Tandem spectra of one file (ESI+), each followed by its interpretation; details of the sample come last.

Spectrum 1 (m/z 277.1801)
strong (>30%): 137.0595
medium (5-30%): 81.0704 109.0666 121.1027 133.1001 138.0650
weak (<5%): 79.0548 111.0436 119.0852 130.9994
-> Ion formula C17H25O3+; adduct and structure open. Another ion of the same compound would help confirm this. Confidence 0.93. Retention 5.9 min.
Assigned peaks: m/z 79.0548 C6H7+ | m/z 81.0704 C6H9+ | m/z 111.0436 C6H7O2+ | m/z 119.0852 C9H11+ | m/z 137.0595 C8H9O2+

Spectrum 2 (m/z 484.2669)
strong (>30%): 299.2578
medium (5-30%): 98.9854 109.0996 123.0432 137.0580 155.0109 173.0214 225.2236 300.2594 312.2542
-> Ion formula C21H43NO9P+; adduct and structure open. Class: Glycerophospholipids. Confidence 0.99. Retention 6.0 min.
Assigned peaks: m/z 155.0109 C3H8O5P+ | m/z 173.0214 C3H10O6P+ | m/z 299.2578 C18H35O3+ | m/z 312.2542 C18H34NO3+

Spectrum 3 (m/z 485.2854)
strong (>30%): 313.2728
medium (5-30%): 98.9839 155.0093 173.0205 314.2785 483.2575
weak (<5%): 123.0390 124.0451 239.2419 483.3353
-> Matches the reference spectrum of LPG 16:0: C22H45O9P, ion [M+H]+. Retention 6.6 min.
Assigned peaks: m/z 173.0205 C3H10O6P+ | m/z 313.2728 C19H37O3+

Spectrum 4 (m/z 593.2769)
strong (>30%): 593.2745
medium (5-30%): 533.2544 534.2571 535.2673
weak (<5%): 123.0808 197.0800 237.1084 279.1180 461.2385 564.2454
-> Ion C28H34FN10O4+; neutral C28H33FN10O4, RDBE 17; structure open. Retention 8.1 min.
Assigned peaks: m/z 533.2544 C26H30FN10O2+ | m/z 535.2673 C26H32FN10O2+ | m/z 564.2454 C27H31FN9O4+

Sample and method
Species: Ceratotherium simum simum
Mass spectrometer: maXis
Study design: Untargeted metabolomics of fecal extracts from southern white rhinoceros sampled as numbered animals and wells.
This injection: extract: methanol; method: C18 RP-UHPLC, positive mode, Bruker maXis Impact; material: feces
Data set: SD Zoo - TheWilds - Maxis
